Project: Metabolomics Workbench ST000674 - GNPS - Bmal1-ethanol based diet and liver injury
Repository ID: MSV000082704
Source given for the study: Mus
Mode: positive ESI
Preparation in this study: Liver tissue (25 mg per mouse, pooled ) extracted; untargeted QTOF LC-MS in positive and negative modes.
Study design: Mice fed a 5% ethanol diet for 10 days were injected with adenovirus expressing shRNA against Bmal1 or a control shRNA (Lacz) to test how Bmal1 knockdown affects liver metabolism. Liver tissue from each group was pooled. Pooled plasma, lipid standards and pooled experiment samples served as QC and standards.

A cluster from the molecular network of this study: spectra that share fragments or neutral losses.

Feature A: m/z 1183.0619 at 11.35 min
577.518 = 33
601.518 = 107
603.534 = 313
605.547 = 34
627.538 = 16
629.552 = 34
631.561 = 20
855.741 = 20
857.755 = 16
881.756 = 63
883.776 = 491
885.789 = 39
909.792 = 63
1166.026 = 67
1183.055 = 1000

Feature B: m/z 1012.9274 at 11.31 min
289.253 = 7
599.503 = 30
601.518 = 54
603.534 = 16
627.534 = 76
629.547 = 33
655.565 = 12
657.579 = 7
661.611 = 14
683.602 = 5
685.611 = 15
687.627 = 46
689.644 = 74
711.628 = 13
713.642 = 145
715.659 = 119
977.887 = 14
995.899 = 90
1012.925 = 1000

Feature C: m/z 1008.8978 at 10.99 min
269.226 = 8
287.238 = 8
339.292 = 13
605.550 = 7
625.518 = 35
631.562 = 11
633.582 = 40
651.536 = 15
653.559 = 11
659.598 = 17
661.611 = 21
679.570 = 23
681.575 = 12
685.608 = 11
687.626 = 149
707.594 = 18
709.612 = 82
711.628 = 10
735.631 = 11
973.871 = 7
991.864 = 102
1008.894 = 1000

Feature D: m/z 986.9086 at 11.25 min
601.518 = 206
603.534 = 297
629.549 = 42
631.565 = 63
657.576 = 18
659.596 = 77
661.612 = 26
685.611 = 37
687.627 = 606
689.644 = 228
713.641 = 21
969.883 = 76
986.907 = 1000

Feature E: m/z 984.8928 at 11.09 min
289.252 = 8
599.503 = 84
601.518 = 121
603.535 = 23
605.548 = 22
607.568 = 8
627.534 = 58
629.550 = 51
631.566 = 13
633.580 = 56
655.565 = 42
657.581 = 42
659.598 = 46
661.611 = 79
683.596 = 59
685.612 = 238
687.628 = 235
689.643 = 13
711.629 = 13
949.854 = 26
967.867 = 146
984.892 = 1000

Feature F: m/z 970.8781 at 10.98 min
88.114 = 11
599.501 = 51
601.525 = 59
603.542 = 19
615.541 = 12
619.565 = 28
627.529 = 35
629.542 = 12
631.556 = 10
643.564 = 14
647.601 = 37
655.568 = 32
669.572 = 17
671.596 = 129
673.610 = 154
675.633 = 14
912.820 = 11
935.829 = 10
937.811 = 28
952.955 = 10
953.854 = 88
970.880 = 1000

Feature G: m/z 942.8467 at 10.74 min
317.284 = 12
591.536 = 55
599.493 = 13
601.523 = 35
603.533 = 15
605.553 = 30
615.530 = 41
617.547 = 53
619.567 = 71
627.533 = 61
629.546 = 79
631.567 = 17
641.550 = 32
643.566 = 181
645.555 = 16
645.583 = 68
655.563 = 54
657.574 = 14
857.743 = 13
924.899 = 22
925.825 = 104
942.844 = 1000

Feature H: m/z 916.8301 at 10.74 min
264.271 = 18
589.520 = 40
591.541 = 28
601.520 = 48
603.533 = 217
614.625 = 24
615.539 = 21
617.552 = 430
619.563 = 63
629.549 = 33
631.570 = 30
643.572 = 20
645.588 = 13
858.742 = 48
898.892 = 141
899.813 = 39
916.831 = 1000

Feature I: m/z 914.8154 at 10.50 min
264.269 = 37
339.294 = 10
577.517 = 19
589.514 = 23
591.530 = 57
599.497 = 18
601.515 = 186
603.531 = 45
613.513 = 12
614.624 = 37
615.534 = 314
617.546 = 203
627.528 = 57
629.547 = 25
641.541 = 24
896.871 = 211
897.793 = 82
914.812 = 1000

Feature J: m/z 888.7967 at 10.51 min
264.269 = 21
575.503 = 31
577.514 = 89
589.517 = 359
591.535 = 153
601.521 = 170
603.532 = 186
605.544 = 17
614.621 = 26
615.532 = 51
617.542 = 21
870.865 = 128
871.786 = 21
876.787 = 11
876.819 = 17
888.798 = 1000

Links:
D to A: +196.153, +C12H20O2
E to D: +2.016, +H2
H to D: +70.078, +C5H10
E to B: +28.035, +C2H4
E to C: +24.005, +C2
G to E: +42.046, +C3H6
F to E: +14.015, +CH2
I to H: +2.015, +H2
J to H: +28.033, +C2H4

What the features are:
D: Lipid: TG 60:3 (C63H116O6, [M+NH4]+).
A: Ion C75H140NO8+, likely [M+NH4]+ of C75H136O8; structure open. Likely class: Glycerolipids.
E: Lipid: TG 60:4 (C63H114O6, [M+NH4]+).
H: triacylglycerol; TG 55:3; C58H106O6; [M+NH4]+.
B: Fragment formulas: 995.899 C65H119O6+, 715.659 C47H87O4+, 713.642 C47H85O4+, 689.644 C45H85O4+, 627.534 C41H71O4+, 601.518 C39H69O4+. Lipid: TG 62:4 (C65H118O6, [M+NH4]+).
C: [M+NH4]+ of TG 62:6, C65H114O6 (rule-based lipid annotation).
G: Level 3: TG 57:4 | C60H108O6 | [M+NH4]+.
F: [M+NH4]+ of TG 59:4, C62H112O6 (rule-based lipid annotation).
I: Main product ions: 897.793 C58H105O6+, 615.534 C40H71O4+, 264.269 C18H34N+. Level 3: TG 55:4 | C58H104O6 | [M+NH4]+. Sum composition; the individual chains are not resolved.
J: [M+NH4]+ of TG 53:3, C56H102O6 (rule-based lipid annotation).
